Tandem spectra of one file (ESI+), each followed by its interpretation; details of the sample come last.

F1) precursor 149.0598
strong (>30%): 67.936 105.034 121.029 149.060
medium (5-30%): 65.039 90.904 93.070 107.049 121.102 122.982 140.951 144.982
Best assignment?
Ion formula C9H9O2+; adduct and structure open. RT = 10.5 min.
Fragment ions: 149.060 = C9H9O2+ (precursor); 121.029 = C7H5O2+ loss of C2H4; 107.049 = C7H7O+ loss of C2H2O; 105.034 = C7H5O+ loss of C2H4O; 93.070 = C7H9+ loss of C2O2; 65.039 = C5H5+ loss of C4H4O2

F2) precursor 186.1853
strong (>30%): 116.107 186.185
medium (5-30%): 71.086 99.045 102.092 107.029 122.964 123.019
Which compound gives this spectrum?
C11H24NO+; most likely C11H23NO as [M+H]+. No structure assigned. RT = 10.4 min.
Fragment ions: 186.185 = C11H24NO+ (precursor); 116.107 = C6H14NO+ loss of C5H10; 102.092 = C5H12NO+ loss of C6H12; 71.086 = C5H11+
Ranked candidates for C11H23NO [M+H]+: N-[(2S)-2-methylbutyl]hexanamide, CCCCCC(=O)NCC(C)CC: 9%; CCC(C)CNC(=O)C(C)C(C)C (in silico): 6%; 3-methyl-N-(2-methylbutyl)pentanamide, CCC(C)CNC(=O)CC(C)CC: 4%; N-pentylhexanamide, CCCCCNC(=O)CCCCC: 3%; other: 78%

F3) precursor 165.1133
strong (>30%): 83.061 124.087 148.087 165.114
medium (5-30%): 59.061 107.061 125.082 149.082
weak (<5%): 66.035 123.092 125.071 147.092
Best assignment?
Ion formula C8H13N4+; adduct and structure open. RT = 13.8 min.
Fragment ions: 165.114 = C8H13N4+ (precursor); 149.082 = C7H9N4+ loss of CH4; 148.087 = C8H10N3+ loss of NH3; 125.082 = C5H9N4+ loss of C3H4; 124.087 = C6H10N3+ loss of C2H3N; 123.092 = C7H11N2+ loss of CH2N2; 107.061 = C6H7N2+ loss of C2H6N2; 83.061 = C4H7N2+ loss of C4H6N2; 66.035 = C4H4N+ loss of C4H9N3; 59.061 = C2H7N2+

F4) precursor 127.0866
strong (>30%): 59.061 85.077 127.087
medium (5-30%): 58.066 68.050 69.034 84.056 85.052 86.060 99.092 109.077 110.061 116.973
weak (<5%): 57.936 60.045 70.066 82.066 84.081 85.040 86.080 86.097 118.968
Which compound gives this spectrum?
C6H11N2O+; most likely C6H10N2O as [M+H]+. No structure assigned. RT = 13.9 min.
Fragment ions: 127.087 = C6H11N2O+ (precursor); 110.061 = C6H8NO+ loss of NH3; 109.077 = C6H9N2+ loss of H2O; 99.092 = C5H11N2+ loss of CO; 86.060 = C4H8NO+ loss of C2H3N; 85.077 = C4H9N2+ loss of C2H2O; 85.040 = C3H5N2O+ loss of C3H6; 84.081 = C5H10N+ loss of HNCO; 82.066 = C5H8N+ loss of CH3NO; 70.066 = C4H8N+ loss of C2H3NO; 69.034 = C4H5O+ loss of C2H6N2; 68.050 = C4H6N+ loss of C2H5NO; 60.045 = C2H6NO+ loss of C4H5N; 59.061 = C2H7N2+ loss of C4H4O; 58.066 = C3H8N+ loss of C3H3NO
Ranked candidates for C6H10N2O [M+H]+: 2,4-dimethyl-4,5-dihydro-1H-pyrimidin-6-one, CC1=NC(C)CC(=O)N1: 28%; 2-methyl-1,4,5,6-tetrahydro-1,3-diazepin-7-one, CC1=NCCCC(=O)N1: 6%; other: 66%

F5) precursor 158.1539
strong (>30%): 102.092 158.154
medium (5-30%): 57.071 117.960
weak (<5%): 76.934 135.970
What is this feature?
C9H20NO+; most likely C9H19NO as [M+H]+. No structure assigned. RT = 10.3 min.
Fragment ions: 158.154 = C9H20NO+ (precursor); 102.092 = C5H12NO+ loss of C4H8; 57.071 = C4H9+

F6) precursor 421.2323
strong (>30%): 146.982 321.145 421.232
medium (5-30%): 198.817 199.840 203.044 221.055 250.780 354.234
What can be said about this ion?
C18H39NaO7P+; most likely C18H39O7P as [M+Na]+. No structure assigned. Class: Organic phosphoric acids and derivatives. RT = 10.6 min.
Fragment ions: 421.232 = C18H39NaO7P+ (precursor); 321.145 = C12H27NaO6P+; 221.055 = C6H15NaO5P+; 203.044 = C6H13NaO4P+; 146.982 = C2H5NaO4P+

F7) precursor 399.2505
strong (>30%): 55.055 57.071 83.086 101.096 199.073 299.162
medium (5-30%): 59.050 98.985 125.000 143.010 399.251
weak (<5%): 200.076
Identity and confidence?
[M+H]+ of C18H39O7P: Tri(butoxyethyl)phosphate, CCCCOCCOP(=O)(OCCOCCCC)OCCOCCCC, or an isomer much like it. Class: Organic phosphoric acids and derivatives. RT = 10.6 min.
Fragment ions: 399.251 = C18H40O7P+ (precursor); 299.162 = C12H28O6P+; 199.073 = C6H16O5P+; 143.010 = C2H8O5P+; 125.000 = C2H6O4P+; 101.096 = C6H13O+; 98.985 = H4O4P+; 83.086 = C6H11+; 59.050 = C3H7O+; 57.071 = C4H9+; 55.055 = C4H7+
Ranked candidates for C18H39O7P [M+H]+: Tri(butoxyethyl)phosphate, CCCCOCCOP(=O)(OCCOCCCC)OCCOCCCC: 48%; other: 52%

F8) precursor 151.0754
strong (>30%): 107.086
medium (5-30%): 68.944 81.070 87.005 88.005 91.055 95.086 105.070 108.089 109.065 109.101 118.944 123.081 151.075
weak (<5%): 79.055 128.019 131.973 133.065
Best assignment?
C9H11O2+; most likely C9H10O2 as [M+H]+. No structure assigned. Class: Benzene and substituted derivatives. RT = 10.3 min.
Fragment ions: 151.075 = C9H11O2+ (precursor); 133.065 = C9H9O+ loss of H2O; 123.081 = C8H11O+ loss of CO; 109.065 = C7H9O+ loss of C2H2O; 107.086 = C8H11+ loss of CO2; 105.070 = C8H9+ loss of CH2O2; 95.086 = C7H11+ loss of C2O2; 91.055 = C7H7+ loss of C2H4O2; 81.070 = C6H9+ loss of C3H2O2; 79.055 = C6H7+ loss of C3H4O2
Ranked candidates for C9H10O2 [M+H]+: 3,4-Dimethylbenzoic acid, Cc1ccc(C(=O)O)cc1C: 11%; Hydrocinnamic acid, O=C(O)CCc1ccccc1: 9%; 3,5-dimethylbenzoic acid, Cc1cc(C)cc(C(=O)O)c1: 8%; 2,3-dimethylbenzoic acid, Cc1cccc(C(=O)O)c1C: 7%; 2,4-dimethylbenzoic acid, Cc1ccc(C(=O)O)c(C)c1: 5%; other: 60%

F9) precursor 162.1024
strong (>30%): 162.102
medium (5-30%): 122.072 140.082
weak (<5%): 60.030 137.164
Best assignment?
C9H12N3+; most likely C9H11N3 as [M+H]+. No structure assigned. RT = 13.8 min.
Fragment ions: 162.102 = C9H12N3+ (precursor); 122.072 = C6H8N3+ loss of C3H4

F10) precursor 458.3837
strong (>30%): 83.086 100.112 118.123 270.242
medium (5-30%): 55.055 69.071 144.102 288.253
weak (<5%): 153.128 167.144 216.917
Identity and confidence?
Ion formula C26H52NO5+; adduct and structure open. Class: Fatty Acyls. RT = 10.7 min.
Fragment ions: 288.253 = C16H34NO3+; 270.242 = C16H32NO2+; 167.144 = C11H19O+; 153.128 = C10H17O+; 144.102 = C7H14NO2+; 118.123 = C6H16NO+; 100.112 = C6H14N+; 83.086 = C6H11+; 69.071 = C5H9+; 55.055 = C4H7+

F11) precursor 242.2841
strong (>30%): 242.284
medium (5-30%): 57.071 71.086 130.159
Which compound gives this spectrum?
Ion formula C16H36N+; adduct and structure open. Class: Organonitrogen compounds. RT = 10.4 min.
Fragment ions: 242.284 = C16H36N+ (precursor); 130.159 = C8H20N+; 71.086 = C5H11+; 57.071 = C4H9+

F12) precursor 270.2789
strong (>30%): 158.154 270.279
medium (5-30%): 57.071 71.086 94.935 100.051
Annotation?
C17H36NO+; most likely C17H35NO as [M+H]+. No structure assigned. RT = 10.8 min.
Fragment ions: 270.279 = C17H36NO+ (precursor); 158.154 = C9H20NO+; 71.086 = C5H11+; 57.071 = C4H9+
Ranked candidates for C17H35NO [M+H]+: N,N-bis(2-ethylhexyl)formamide, CCCCC(CC)CN(C=O)CC(CC)CCCC: 16%; N,N-dioctylformamide, CCCCCCCCN(C=O)CCCCCCCC: 6%; N-octylnonanamide, CCCCCCCCNC(=O)CCCCCCCC: 4%; other: 74%

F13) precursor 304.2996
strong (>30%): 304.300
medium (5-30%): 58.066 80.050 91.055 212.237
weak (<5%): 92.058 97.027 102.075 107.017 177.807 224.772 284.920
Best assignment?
[M]+ of C21H38N: Benzododecinium, CCCCCCCCCCCC[N+](C)(C)Cc1ccccc1, or an isomer much like it. Class: Benzene and substituted derivatives. RT = 5.9 min.
Fragment ions: 304.300 = C21H38N+ (precursor); 212.237 = C14H30N+ loss of C7H8; 91.055 = C7H7+; 80.050 = C5H6N+; 58.066 = C3H8N+
Ranked candidates for C21H38N [M]+: Benzododecinium, CCCCCCCCCCCC[N+](C)(C)Cc1ccccc1: 46%; other: 54%

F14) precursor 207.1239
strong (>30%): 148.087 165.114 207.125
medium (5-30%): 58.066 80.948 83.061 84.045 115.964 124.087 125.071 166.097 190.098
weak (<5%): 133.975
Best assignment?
Ion formula C10H15N4O+; adduct and structure open. RT = 13.8 min.
Fragment ions: 207.125 = C10H15N4O+ (precursor); 190.098 = C10H12N3O+ loss of NH3; 166.097 = C8H12N3O+ loss of C2H3N; 165.114 = C8H13N4+ loss of C2H2O; 148.087 = C8H10N3+ loss of C2H5NO; 125.071 = C6H9N2O+ loss of C4H6N2; 124.087 = C6H10N3+ loss of C4H5NO; 84.045 = C4H6NO+; 83.061 = C4H7N2+; 58.066 = C3H8N+

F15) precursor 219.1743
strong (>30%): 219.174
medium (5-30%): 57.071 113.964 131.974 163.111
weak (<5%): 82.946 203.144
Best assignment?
C15H23O+; most likely C15H22O as [M+H]+. No structure assigned. RT = 10.6 min.
Fragment ions: 219.174 = C15H23O+ (precursor); 203.144 = C14H19O+ loss of CH4; 163.111 = C11H15O+ loss of C4H8; 57.071 = C4H9+
Ranked candidates for C15H22O [M+H]+: 3,5-Di-tert-butylbenzaldehyde, CC(C)(C)c1cc(C=O)cc(C(C)(C)C)c1: 48%; C=C1C=C(C(C)(C)C)C(=O)C(C(C)(C)C)=C1: 5%; other: 47%

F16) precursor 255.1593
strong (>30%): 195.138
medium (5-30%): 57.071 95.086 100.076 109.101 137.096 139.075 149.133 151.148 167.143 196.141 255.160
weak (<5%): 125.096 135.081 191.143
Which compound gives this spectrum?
C14H23O4+; most likely C14H22O4 as [M+H]+. No structure assigned. RT = 10.3 min.
Fragment ions: 255.160 = C14H23O4+ (precursor); 195.138 = C12H19O2+ loss of C2H4O2; 191.143 = C13H19O+ loss of CH2O2 + H2O; 167.143 = C11H19O+ loss of C3H4O3; 151.148 = C11H19+; 149.133 = C11H17+; 139.075 = C8H11O2+; 137.096 = C9H13O+; 135.081 = C9H11O+; 125.096 = C8H13O+; 109.101 = C8H13+; 95.086 = C7H11+; 57.071 = C4H9+

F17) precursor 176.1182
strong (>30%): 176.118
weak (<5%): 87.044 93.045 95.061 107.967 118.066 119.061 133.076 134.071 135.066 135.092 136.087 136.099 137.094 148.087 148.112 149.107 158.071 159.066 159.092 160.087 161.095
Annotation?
Ion formula C10H14N3+; adduct and structure open. RT = 13.9 min.
Fragment ions: 176.118 = C10H14N3+ (precursor); 161.095 = C9H11N3+•; 160.087 = C9H10N3+ loss of CH4; 159.092 = C10H11N2+ loss of NH3; 149.107 = C9H13N2+ loss of HCN; 148.087 = C8H10N3+ loss of C2H4; 136.087 = C7H10N3+ loss of C3H4; 135.092 = C8H11N2+ loss of C2H3N; 134.071 = C7H8N3+ loss of C3H6; 133.076 = C8H9N2+ loss of C2H5N; 119.061 = C7H7N2+ loss of C3H7N; 118.066 = C8H8N+ loss of C2H6N2; 95.061 = C5H7N2+ loss of C5H7N; 93.045 = C5H5N2+ loss of C5H9N

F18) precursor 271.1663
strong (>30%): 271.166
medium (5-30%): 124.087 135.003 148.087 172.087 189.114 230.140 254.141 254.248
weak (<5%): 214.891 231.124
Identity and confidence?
Tentative composition C14H19N6+. RT = 5.9 min.
Fragment ions: 271.166 = C14H19N6+ (precursor); 254.141 = C14H16N5+ loss of NH3; 230.140 = C12H16N5+ loss of C2H3N; 189.114 = C10H13N4+ loss of C4H6N2; 172.087 = C10H10N3+ loss of C4H9N3; 148.087 = C8H10N3+; 124.087 = C6H10N3+

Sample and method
Organism listed for the study: Rattus norvegicus
Mass spectrometer: Q Exactive
Sample metadata: method: wash method
Dataset: ONR Primary - Stool and Plasma
